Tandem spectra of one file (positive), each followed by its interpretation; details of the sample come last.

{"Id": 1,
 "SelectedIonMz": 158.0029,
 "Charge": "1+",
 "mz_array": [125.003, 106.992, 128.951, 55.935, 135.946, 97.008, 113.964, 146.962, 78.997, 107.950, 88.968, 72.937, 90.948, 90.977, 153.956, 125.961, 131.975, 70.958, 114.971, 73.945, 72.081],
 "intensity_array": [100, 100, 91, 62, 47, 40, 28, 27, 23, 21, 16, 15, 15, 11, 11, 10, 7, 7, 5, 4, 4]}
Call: Not annotated. RT = 2.8 min

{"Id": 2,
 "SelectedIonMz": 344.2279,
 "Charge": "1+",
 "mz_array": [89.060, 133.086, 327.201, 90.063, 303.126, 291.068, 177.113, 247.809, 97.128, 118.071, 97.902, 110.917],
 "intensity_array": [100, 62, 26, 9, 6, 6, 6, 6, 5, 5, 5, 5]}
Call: [M+NH4]+ of C14H30O8: heptaethylene glycol, OCCOCCOCCOCCOCCOCCOCCO. Class: Organooxygen compounds. (p = 0.94). RT = 3.0 min.
Structure candidates for C14H30O8 [M+NH4]+, most likely first: heptaethylene glycol, OCCOCCOCCOCCOCCOCCOCCO (0.94) | something else (0.06)
Peak formulas, by exact mass: 327.201 = C14H31O8+ loss of NH3 | 177.113 = C8H17O4+ from *CCOCCOCCOCCO | 133.086 = C6H13O3+ from *CCOCCOCCO | 89.060 = C4H9O2+ from *CCOCCO

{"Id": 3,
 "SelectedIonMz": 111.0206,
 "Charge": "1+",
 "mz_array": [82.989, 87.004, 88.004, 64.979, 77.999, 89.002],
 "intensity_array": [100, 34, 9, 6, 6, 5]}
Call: No annotation. RT = 3.1 min

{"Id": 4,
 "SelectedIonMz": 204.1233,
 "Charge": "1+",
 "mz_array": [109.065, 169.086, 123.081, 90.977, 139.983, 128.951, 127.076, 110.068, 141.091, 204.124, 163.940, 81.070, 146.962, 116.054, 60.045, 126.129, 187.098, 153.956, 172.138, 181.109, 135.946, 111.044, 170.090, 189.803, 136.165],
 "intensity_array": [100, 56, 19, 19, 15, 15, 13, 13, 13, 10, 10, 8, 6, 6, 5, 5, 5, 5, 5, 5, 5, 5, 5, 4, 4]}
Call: Likely formula C9H14O4 ([M+NH4]+, ion C9H18NO4+). (p = 0.95). RT = 3.2 min.
Structure candidates for C9H14O4 [M+NH4]+, most likely first: 1,1-Cyclopentanediacetic acid, O=C(O)CC1(CC(=O)O)CCCC1 (0.35) | something else (0.65)
Peak formulas, by exact mass: 204.124 = C9H18NO4+ (precursor) | 187.098 = C9H15O4+ loss of NH3 | 169.086 = C9H13O3+ loss of H2O + NH3 | 141.091 = C8H13O2+ loss of CH5NO2 | 127.076 = C7H11O2+ loss of C2H7NO2 | 123.081 = C8H11O+ loss of CH7NO3 | 111.044 = C6H7O2+ loss of C3H11NO2 | 109.065 = C7H9O+ loss of C2H9NO3 | 81.070 = C6H9+ loss of C3H9NO4

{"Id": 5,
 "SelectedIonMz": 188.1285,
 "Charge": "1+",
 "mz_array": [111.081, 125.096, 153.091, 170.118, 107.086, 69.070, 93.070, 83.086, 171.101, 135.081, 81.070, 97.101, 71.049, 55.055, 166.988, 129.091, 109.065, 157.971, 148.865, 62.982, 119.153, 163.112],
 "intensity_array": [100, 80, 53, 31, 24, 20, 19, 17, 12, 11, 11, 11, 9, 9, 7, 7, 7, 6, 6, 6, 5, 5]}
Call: The ion is C9H18NO3+. Class: Lactones. (p = 1.00). RT = 3.4 min.
Peak formulas, by exact mass: 171.101 = C9H15O3+ loss of NH3 | 170.118 = C9H16NO2+ loss of H2O | 153.091 = C9H13O2+ loss of H2O + NH3 | 135.081 = C9H11O+ loss of 2 H2O + NH3 | 129.091 = C7H13O2+ loss of C2H5NO | 125.096 = C8H13O+ loss of CH5NO2 | 111.081 = C7H11O+ loss of C2H7NO2 | 109.065 = C7H9O+ loss of C2H9NO2 | 107.086 = C8H11+ loss of CH7NO3 | 97.101 = C7H13+ loss of C2H5NO3 | 93.070 = C7H9+ loss of C2H9NO3 | 83.086 = C6H11+ loss of C3H7NO3 | 81.070 = C6H9+ loss of C3H9NO3 | 71.049 = C4H7O+ loss of C5H11NO2 | 69.070 = C5H9+ loss of C4H9NO3 | 55.055 = C4H7+ loss of C5H11NO3

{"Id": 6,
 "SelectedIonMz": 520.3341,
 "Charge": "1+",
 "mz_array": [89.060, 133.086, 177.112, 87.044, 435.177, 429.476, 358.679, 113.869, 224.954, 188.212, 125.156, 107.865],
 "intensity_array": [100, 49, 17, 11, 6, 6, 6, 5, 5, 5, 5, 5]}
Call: [M+NH4]+ of C22H46O12: undecaethylene glycol, OCCOCCOCCOCCOCCOCCOCCOCCOCCOCCOCCO. Class: Organooxygen compounds. (p = 0.93). RT = 3.4 min.
Structure candidates for C22H46O12 [M+NH4]+, most likely first: undecaethylene glycol, OCCOCCOCCOCCOCCOCCOCCOCCOCCOCCOCCO (0.93) | something else (0.07)
Peak formulas, by exact mass: 177.112 = C8H17O4+ from *CCOCCOCCOCCO | 133.086 = C6H13O3+ from *CCOCCOCCO | 89.060 = C4H9O2+ from *CCOCCO | 87.044 = C4H7O2+

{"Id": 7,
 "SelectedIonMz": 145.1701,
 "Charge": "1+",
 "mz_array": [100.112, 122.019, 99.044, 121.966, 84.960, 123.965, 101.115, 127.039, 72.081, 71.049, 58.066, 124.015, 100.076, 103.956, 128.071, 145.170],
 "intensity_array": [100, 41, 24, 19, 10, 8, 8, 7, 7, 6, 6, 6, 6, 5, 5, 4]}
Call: Likely formula C8H20N2 ([M+H]+, ion C8H21N2+). Class: Organonitrogen compounds. (p = 0.92). RT = 3.6 min.
Peak formulas, by exact mass: 145.170 = C8H21N2+ (precursor) | 100.112 = C6H14N+ loss of C2H7N | 72.081 = C4H10N+ loss of C4H11N | 58.066 = C3H8N+ loss of C5H13N

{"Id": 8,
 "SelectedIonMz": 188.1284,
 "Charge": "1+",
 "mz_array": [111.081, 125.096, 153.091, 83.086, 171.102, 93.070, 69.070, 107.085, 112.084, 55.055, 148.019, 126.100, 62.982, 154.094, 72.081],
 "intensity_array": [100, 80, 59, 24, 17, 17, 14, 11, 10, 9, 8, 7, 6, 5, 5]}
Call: The ion is C9H18NO3+. Class: Lactones. (p = 1.00). RT = 3.7 min.
Peak formulas, by exact mass: 171.102 = C9H15O3+ loss of NH3 | 153.091 = C9H13O2+ loss of H2O + NH3 | 125.096 = C8H13O+ loss of CH5NO2 | 111.081 = C7H11O+ loss of C2H7NO2 | 107.085 = C8H11+ loss of CH7NO3 | 93.070 = C7H9+ loss of C2H9NO3 | 83.086 = C6H11+ loss of C3H7NO3 | 69.070 = C5H9+ loss of C4H9NO3 | 55.055 = C4H7+ loss of C5H11NO3

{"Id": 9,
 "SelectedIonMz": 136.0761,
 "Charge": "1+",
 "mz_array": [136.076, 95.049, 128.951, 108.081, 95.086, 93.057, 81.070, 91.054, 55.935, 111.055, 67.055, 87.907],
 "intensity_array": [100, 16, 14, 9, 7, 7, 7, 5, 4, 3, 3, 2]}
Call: The ion is C8H10NO+. (p = 0.91). RT = 4.0 min.
Peak formulas, by exact mass: 136.076 = C8H10NO+ (precursor) | 108.081 = C7H10N+ loss of CO | 95.049 = C6H7O+ loss of C2H3N | 93.057 = C6H7N+• | 91.054 = C7H7+ loss of CH3NO | 81.070 = C6H9+ loss of C2HNO | 67.055 = C5H7+ loss of C3H3NO

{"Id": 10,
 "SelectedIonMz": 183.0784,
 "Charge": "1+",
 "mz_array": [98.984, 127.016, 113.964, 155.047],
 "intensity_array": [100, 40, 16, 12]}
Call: [M+H]+ of C6H15O4P: Triethyl phosphate, CCOP(=O)(OCC)OCC. (p = 0.97). RT = 4.0 min.
Structure candidates for C6H15O4P [M+H]+, most likely first: Triethyl phosphate, CCOP(=O)(OCC)OCC (0.97) | something else (0.03)
Peak formulas, by exact mass: 155.047 = C4H12O4P+ loss of C2H4 | 127.016 = C2H8O4P+ loss of C4H8 | 98.984 = H4O4P+ loss of C6H12

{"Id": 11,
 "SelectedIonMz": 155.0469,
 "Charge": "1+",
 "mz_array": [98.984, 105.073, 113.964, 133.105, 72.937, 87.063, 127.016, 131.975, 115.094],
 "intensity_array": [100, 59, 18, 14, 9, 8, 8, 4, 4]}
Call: The ion is C4H12O4P+. May be an in-source fragment. (p = 0.97). RT = 4.0 min.
Peak formulas, by exact mass: 127.016 = C2H8O4P+ loss of C2H4 | 98.984 = H4O4P+ loss of C4H8

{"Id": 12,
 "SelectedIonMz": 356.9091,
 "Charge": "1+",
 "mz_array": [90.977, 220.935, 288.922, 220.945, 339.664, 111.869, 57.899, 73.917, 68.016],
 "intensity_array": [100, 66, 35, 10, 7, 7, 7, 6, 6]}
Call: No annotation. RT = 4.1 min

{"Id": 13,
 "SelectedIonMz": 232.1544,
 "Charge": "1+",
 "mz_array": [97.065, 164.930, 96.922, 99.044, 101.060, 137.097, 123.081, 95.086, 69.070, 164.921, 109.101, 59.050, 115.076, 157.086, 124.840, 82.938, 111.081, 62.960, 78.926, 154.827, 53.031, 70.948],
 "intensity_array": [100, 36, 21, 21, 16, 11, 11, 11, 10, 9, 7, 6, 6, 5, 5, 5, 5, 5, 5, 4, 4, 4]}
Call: Likely formula C11H18O4 ([M+NH4]+, ion C11H22NO4+). (p = 0.91). RT = 4.3 min.
Peak formulas, by exact mass: 157.086 = C8H13O3+ loss of C3H9NO | 137.097 = C9H13O+ loss of C2H9NO3 | 123.081 = C8H11O+ loss of C3H11NO3 | 115.076 = C6H11O2+ loss of C5H11NO2 | 111.081 = C7H11O+ loss of C4H11NO3 | 109.101 = C8H13+ loss of C3H9NO4 | 101.060 = C5H9O2+ loss of C6H13NO2 | 99.044 = C5H7O2+ loss of C6H15NO2 | 97.065 = C6H9O+ loss of C5H13NO3 | 95.086 = C7H11+ loss of C4H11NO4 | 69.070 = C5H9+ loss of C6H13NO4 | 59.050 = C3H7O+ loss of C8H15NO3

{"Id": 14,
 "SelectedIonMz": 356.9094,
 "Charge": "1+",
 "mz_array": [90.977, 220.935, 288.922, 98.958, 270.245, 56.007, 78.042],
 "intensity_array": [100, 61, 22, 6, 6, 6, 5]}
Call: No confident match or formula. RT = 4.3 min

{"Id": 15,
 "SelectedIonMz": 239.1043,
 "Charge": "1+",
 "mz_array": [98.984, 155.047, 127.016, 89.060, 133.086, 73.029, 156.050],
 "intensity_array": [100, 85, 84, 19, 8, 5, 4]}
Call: Likely formula C9H19O5P ([M+H]+, ion C9H20O5P+). Class: Organic phosphoric acids and derivatives. (p = 0.97). RT = 4.4 min.
Structure candidates for C9H19O5P [M+H]+, most likely first: CCOP(=O)(OCC)OCC=C(C)CO (in silico) (0.13) | something else (0.87)
Peak formulas, by exact mass: 155.047 = C4H12O4P+ loss of C5H8O | 127.016 = C2H8O4P+ loss of C7H12O | 98.984 = H4O4P+ loss of C9H16O | 89.060 = C4H9O2+ loss of C5H11O3P | 73.029 = C3H5O2+ loss of C6H15O3P

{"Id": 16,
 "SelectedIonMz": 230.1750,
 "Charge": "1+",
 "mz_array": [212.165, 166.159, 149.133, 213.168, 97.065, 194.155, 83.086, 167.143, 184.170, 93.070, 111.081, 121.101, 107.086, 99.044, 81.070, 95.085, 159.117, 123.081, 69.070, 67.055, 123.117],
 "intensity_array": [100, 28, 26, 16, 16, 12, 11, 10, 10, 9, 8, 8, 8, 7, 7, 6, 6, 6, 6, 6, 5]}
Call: Likely formula C12H23NO3 ([M+H]+, ion C12H24NO3+). Class: Fatty Acyls. (p = 0.95). RT = 4.5 min.
Structure candidates for C12H23NO3 [M+H]+, most likely first: 12-amino-12-oxododecanoic acid, NC(=O)CCCCCCCCCCC(=O)O (in silico) (0.21) | something else (0.79)
Peak formulas, by exact mass: 212.165 = C12H22NO2+ loss of H2O | 194.155 = C12H20NO+ loss of 2 H2O | 184.170 = C11H22NO+ loss of CH2O2 | 167.143 = C11H19O+ loss of CH5NO2 | 166.159 = C11H20N+ loss of CH2O2 + H2O | 159.117 = C12H15+ loss of H9NO3 | 149.133 = C11H17+ loss of CH7NO3 | 123.117 = C9H15+ loss of C3H9NO3 | 123.081 = C8H11O+ loss of C4H13NO2 | 121.101 = C9H13+ loss of C3H11NO3 | 111.081 = C7H11O+ loss of C5H13NO2 | 107.086 = C8H11+ loss of C4H13NO3 | 99.044 = C5H7O2+ loss of C7H17NO | 97.065 = C6H9O+ loss of C6H15NO2 | 95.085 = C7H11+ loss of C5H13NO3 | 93.070 = C7H9+ loss of C5H15NO3 | 83.086 = C6H11+ loss of C6H13NO3 | 81.070 = C6H9+ loss of C6H15NO3 | 69.070 = C5H9+ loss of C7H15NO3 | 67.055 = C5H7+ loss of C7H17NO3

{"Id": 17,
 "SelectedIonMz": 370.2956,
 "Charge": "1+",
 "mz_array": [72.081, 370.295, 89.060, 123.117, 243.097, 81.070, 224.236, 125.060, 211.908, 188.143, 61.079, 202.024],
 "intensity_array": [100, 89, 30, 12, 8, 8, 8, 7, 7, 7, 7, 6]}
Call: The ion is C21H40NO4+. Class: Fatty Acyls. (p = 1.00). RT = 4.7 min.
Peak formulas, by exact mass: 370.295 = C21H40NO4+ (precursor) | 188.143 = C13H18N+ loss of C8H22O4 | 125.060 = C7H9O2+ | 123.117 = C9H15+ | 81.070 = C6H9+ | 72.081 = C4H10N+

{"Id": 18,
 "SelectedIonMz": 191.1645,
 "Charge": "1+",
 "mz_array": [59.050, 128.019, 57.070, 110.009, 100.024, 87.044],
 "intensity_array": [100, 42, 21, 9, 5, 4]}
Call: Likely formula C10H22O3 ([M+H]+, ion C10H23O3+). Class: Organooxygen compounds. (p = 0.91). RT = 4.7 min.
Structure candidates for C10H22O3 [M+H]+, most likely first: 1-(1-butoxypropan-2-yloxy)propan-2-ol, CCCCOCC(C)OCC(C)O (0.27) | 2-(2-butoxypropoxy)propan-1-ol, CCCCOC(C)COC(C)CO (0.05) | 3-(3-butoxypropoxy)propan-1-ol, CCCCOCCCOCCCO (in silico) (0.03) | 1-(2-butoxypropoxy)propan-2-ol, CCCCOC(C)COCC(C)O (0.03) | something else (0.62)
Peak formulas, by exact mass: 87.044 = C4H7O2+ loss of C6H16O | 59.050 = C3H7O+ loss of C7H16O2 | 57.070 = C4H9+ loss of C6H14O3

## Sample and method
Instrument: Q Exactive
Study design: Runs include samples, blanks and pooled QC mixes run before, during and after the sequence.
Project: Laboratory UC Berkeley Metabolomics
MassIVE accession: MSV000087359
